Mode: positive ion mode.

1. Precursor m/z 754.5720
strong (>30%): 363.2883 [C23H39O3+] 392.2914
medium (5-30%): 93.0697 [C7H9+] 95.0854 [C7H11+] 107.0853 [C8H11+] 109.1010 [C8H13+] 121.1008 [C9H13+] 129.0543 [C6H9O3+] 131.0851 [C10H11+] 135.1163 [C10H15+] 159.1164 [C12H15+] 205.1944 [C15H25+] 271.2412 [C20H31+] 294.3145 [C20H40N+] 391.3198 [C25H43O3+]
weak (<5%): 105.0695 [C8H9+] 119.0852 [C9H11+] 145.1009 [C11H13+]
Result: Ion formula C43H81NO7P+; adduct and structure open. Likely class: Glycerophospholipids. (p = 1.00). RT 3663 s.

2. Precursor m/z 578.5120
strong (>30%): 153.0907 [C9H13O2+] 209.1531 [C13H21O2+] 326.3772 [C22H48N+] 382.3671 [C24H48NO2+] 578.5153 [C36H68NO4+ (precursor)]
medium (5-30%): 95.0854 [C7H11+] 109.1009 [C8H13+] 123.0802 [C8H11O+] 123.1166 [C9H15+] 125.0957 [C8H13O+] 141.0907 [C8H13O2+] 151.1477 [C11H19+] 179.1426 [C12H19O+] 197.1530 [C12H21O2+] 352.3565 [C23H46NO+] 448.3770 [C28H50NO3+] 504.4400 [C32H58NO3+ loss of C4H10O] 560.5004 [C36H66NO3+ loss of H2O]
weak (<5%): 97.1011 [C7H13+] 137.1320 [C10H17+] 181.1582 [C12H21O+] 312.3249 [C20H42NO+]
Result: Ion formula C36H68NO4+; adduct and structure open. (p = 0.93). RT 3627 s.

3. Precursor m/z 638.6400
strong (>30%): 638.6449 [C41H84NO3+ (precursor)]
medium (5-30%): 283.2625 [C18H35O2+] 311.2936 [C20H39O2+]
weak (<5%): 267.2678 [C18H35O+] 294.3129 [C20H40N+] 296.3301 [C20H42N+] 300.3247 [C19H42NO+] 323.3297 [C22H43O+] 382.3666 [C24H48NO2+] 620.6321 [C41H82NO2+ loss of H2O]
Result: Formula only (level 4): C41H83NO3, [M+H]+. RT 3636 s.

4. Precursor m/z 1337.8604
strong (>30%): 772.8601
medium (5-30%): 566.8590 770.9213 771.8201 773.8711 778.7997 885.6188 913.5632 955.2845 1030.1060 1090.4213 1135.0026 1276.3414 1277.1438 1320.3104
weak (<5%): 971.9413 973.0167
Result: Not annotated. RT 3524 s.

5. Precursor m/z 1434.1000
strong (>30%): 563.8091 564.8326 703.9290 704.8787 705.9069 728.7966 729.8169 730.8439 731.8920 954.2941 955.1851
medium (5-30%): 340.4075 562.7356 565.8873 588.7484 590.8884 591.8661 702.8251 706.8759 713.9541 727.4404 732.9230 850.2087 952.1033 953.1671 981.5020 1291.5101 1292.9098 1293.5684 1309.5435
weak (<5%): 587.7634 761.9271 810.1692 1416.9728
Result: Unassigned. RT 3522 s.

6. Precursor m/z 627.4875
strong (>30%): 515.3633 [C32H52O3P+] 571.4263 [C36H60O3P+ loss of C4H8]
medium (5-30%): 459.3015 [C28H44O3P+] 627.4878 [C40H68O3P+ (precursor)]
Result: Ion C40H68O3P+, likely [M+H]+ of C40H67O3P; structure open. Likely class: Benzene and substituted derivatives. (p = 0.97). RT 3696 s.

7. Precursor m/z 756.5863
strong (>30%): 367.3198 [C23H43O3+]
medium (5-30%): 95.0854 [C7H11+] 292.2991 [C20H38N+] 339.2885 [C21H39O3+] 390.2754
weak (<5%): 293.2832 [C20H37O+]
Result: Ion formula C43H83NO7P+; adduct and structure open. Likely class: Glycerophospholipids. (p = 0.99). RT 3673 s.

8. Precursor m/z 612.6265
strong (>30%): 412.4138 [C26H54NO2+] 440.4453 [C28H58NO2+] 612.6275 [C39H82NO3+ (precursor)]
medium (5-30%): 296.3303 [C20H42N+] 299.3177 324.3616 [C22H46N+] 327.3485 352.3926 [C24H50N+] 366.4081 [C25H52N+] 384.3830 [C24H50NO2+] 394.4398 [C27H56N+] 408.4553 [C28H58N+] 426.4294 [C27H56NO2+] 436.4873 [C30H62N+] 454.4606 [C29H60NO2+] 468.4767 [C30H62NO2+] 482.4918 [C31H64NO2+] 496.5080 [C32H66NO2+] 510.5234 [C33H68NO2+] 524.5378 [C34H70NO2+ loss of C5H12O] 538.5539 [C35H72NO2+ loss of C4H10O] 552.5689 [C36H74NO2+ loss of C3H8O] 566.5856 [C37H76NO2+ loss of C2H6O] 578.6211 594.6166 [C39H80NO2+ loss of H2O]
weak (<5%): 268.2995 [C18H38N+] 271.2860 338.3765 [C23H48N+] 355.3799 380.4241 [C26H54N+] 382.4037 [C25H52NO+] 398.3981 [C25H52NO2+] 450.5023 [C31H64N+] 464.5193 [C32H66N+]
Result: Formula C39H81NO3 ([M+H]+), rings plus double bonds: 0. No structure assigned. RT 3681 s.

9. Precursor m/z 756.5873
strong (>30%): 365.3040 [C23H41O3+] 393.3351 [C25H45O3+]
medium (5-30%): 95.0854 [C7H11+] 97.1010 [C7H13+] 109.1010 [C8H13+] 294.3147 [C20H40N+] 339.2890 [C21H39O3+] 364.2599 [C18H39NO4P+] 367.3201 [C23H43O3+] 392.2917
weak (<5%): 121.1009 [C9H13+] 184.0729 [C5H15NO4P+]
Result: Ion formula C43H83NO7P+; adduct and structure open. Likely class: Glycerophospholipids. (p = 1.00). RT 3735 s.

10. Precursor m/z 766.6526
strong (>30%): 264.2680 [C18H34N+]
medium (5-30%): 252.2680 [C17H34N+] 282.2786 [C18H36NO+]
weak (<5%): 588.6069 [C40H78NO+]
Result: Ion C46H88NO7+, likely [M+H-H2O]+ of C46H89NO8; structure open. Likely class: Sphingolipids. (p = 0.99). RT 3720 s.

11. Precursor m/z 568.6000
strong (>30%): 568.6001 [C37H78NO2+ (precursor)]
medium (5-30%): 296.3305 [C20H42N+] 297.3340 310.3099 [C20H40NO+] 311.3132 312.3257 [C20H42NO+] 549.5787 550.5908 [C37H76NO+ loss of H2O]
weak (<5%): 298.3130 300.3256 [C19H42NO+] 301.3284 532.5797 [C37H74N+ loss of 2 H2O]
Result: Ion C37H78NO2+, likely [M+H]+ of C37H77NO2; structure open. (p = 0.86). RT 3495 s.
Possible structures for C37H77NO2 [M+H]+ (probability): 0.41 1-[2-hydroxyoctadecyl(methyl)amino]octadecan-2-ol, CCCCCCCCCCCCCCCCC(O)CN(C)CC(O)CCCCCCCCCCCCCCCC; 0.06 CCCCCCCCCCCCCCCCCC[N+](C)([O-])CC(O)CCCCCCCCCCCCCCCC (in silico); 0.53 something else

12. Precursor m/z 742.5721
strong (>30%): 184.0728 [C5H15NO4P+] 339.2884 [C21H39O3+] 353.3036 [C22H41O3+] 365.3037 [C23H41O3+] 379.3195 [C24H43O3+]
medium (5-30%): 95.0853 [C7H11+] 97.1009 [C7H13+] 109.1009 [C8H13+] 121.1009 [C9H13+] 123.1165 [C9H15+] 266.2834 [C18H36N+] 351.2885 [C22H39O3+] 364.2600 370.4039 [C24H52NO+] 371.4070 372.4093 378.2757 390.2748 [C20H41NO4P+] 393.3349 [C25H45O3+] 404.2915
weak (<5%): 135.1164 [C10H15+] 280.2991 [C19H38N+] 337.2723 [C21H37O3+]
Result: Ion formula C42H81NO7P+; adduct and structure open. Likely class: Glycerophospholipids. (p = 0.96). RT 3630 s.

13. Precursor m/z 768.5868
strong (>30%): 377.3039 [C24H41O3+] 391.3199 [C25H43O3+]
medium (5-30%): 93.0697 [C7H9+] 95.0854 [C7H11+] 107.0853 [C8H11+] 109.1010 [C8H13+] 121.1009 [C9H13+] 135.1163 [C10H15+] 184.0729 [C5H15NO4P+] 280.2992 [C19H38N+] 294.3146 [C20H40N+] 378.2761 392.2914
weak (<5%): 363.2880 [C23H39O3+] 405.3345 [C26H45O3+]
Result: Ion formula C44H83NO7P+; adduct and structure open. Likely class: Glycerophospholipids. (p = 0.98). RT 3690 s.

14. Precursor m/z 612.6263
strong (>30%): 594.6157 [C39H80NO2+ loss of H2O] 612.6270 [C39H82NO3+ (precursor)]
medium (5-30%): 268.2991 [C18H38N+] 284.2942 [C18H38NO+] 296.3300 [C20H42N+] 299.3170 312.3243 [C20H42NO+] 324.3610 [C22H46N+] 380.4235 [C26H54N+] 408.4546 [C28H58N+] 412.4138 [C26H54NO2+] 426.4293 [C27H56NO2+] 440.4452 [C28H58NO2+] 454.4605 [C29H60NO2+] 464.5179 [C32H66N+] 468.4761 [C30H62NO2+] 482.4911 [C31H64NO2+] 496.5073 [C32H66NO2+] 510.5225 [C33H68NO2+] 524.5377 [C34H70NO2+ loss of C5H12O] 538.5537 [C35H72NO2+ loss of C4H10O] 552.5692 [C36H74NO2+ loss of C3H8O] 566.5848 [C37H76NO2+ loss of C2H6O]
weak (<5%): 186.1848 [C11H24NO+] 242.2473 [C15H32NO+] 256.2628 [C16H34NO+] 271.2860 298.3101 [C19H40NO+] 327.3482 340.3562 [C22H46NO+] 422.4698 [C29H60N+] 436.4865 [C30H62N+] 450.5031 [C31H64N+] 478.5330 [C33H68N+] 492.5509 [C34H70N+] 578.6198
Result: Level 4: C39H81NO3 | [M+H]+. RT 3619 s.

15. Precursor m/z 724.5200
strong (>30%): 164.0079 [C2H8NNaO4P+] 681.4814 [C37H71NaO7P+ loss of C2H5N] 724.5234 [C39H76NNaO7P+ (precursor)]
medium (5-30%): 120.9658 145.9973 [C2H6NNaO3P+] 184.0729 185.0766 186.0772 279.2675 [C19H35O+] 441.2362 [C21H39NaO6P+] 561.5228 583.5048 [C37H68NaO3+]
weak (<5%): 386.2415 [C18H38NNaO4P+]
Result: Ion formula C39H76NNaO7P+; adduct and structure open. (p = 0.97). RT 3504 s.

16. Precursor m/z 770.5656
strong (>30%): 184.0727 [C5H15NO4P+] 341.3037 [C21H41O3+] 629.5476 [C41H73O4+]
medium (5-30%): 93.0696 [C7H9+] 95.0853 [C7H11+] 97.1009 [C7H13+] 107.0852 [C8H11+] 109.1009 [C8H13+] 121.1008 [C9H13+] 123.1165 [C9H15+] 135.1163 [C10H15+] 205.1942 [C15H25+] 271.2409 [C20H31+] 332.2941 [C22H38NO+]
weak (<5%): 267.2671 [C18H35O+] 363.2885 [C23H39O3+] 395.3135 [C24H43O4+]
Result: Ion formula C43H81NO8P+; adduct and structure open. Likely class: Glycerophospholipids. (p = 1.00). RT 3565 s.

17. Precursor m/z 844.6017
strong (>30%): 184.0726 [C5H15NO4P+] 659.5951 [C43H79O4+]
medium (5-30%): 185.0762 186.0772
weak (<5%): 110.0963 [C7H12N+] 321.3143 [C22H41O+]
Result: Ion C46H87NO10P+, likely [M+H]+ of C46H86NO10P; structure open. Likely class: Glycerophospholipids. (p = 0.94). RT 3618 s.

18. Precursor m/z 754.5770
strong (>30%): 391.3197 [C25H43O3+]
medium (5-30%): 95.0854 [C7H11+] 266.2837 [C18H36N+] 364.2601 365.3040 [C23H41O3+]
Result: Ion formula C43H81NO7P+; adduct and structure open. Likely class: Glycerophospholipids. (p = 1.00). RT 3602 s.

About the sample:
Organism: Homo sapiens
Acquired on: LTQ Orbitrap Velos
Method: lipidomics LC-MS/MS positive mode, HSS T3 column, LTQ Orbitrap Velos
Treatment: icMERS-CoV infection
Material: primary human airway epithelial cells
Time: 24 h
Dataset: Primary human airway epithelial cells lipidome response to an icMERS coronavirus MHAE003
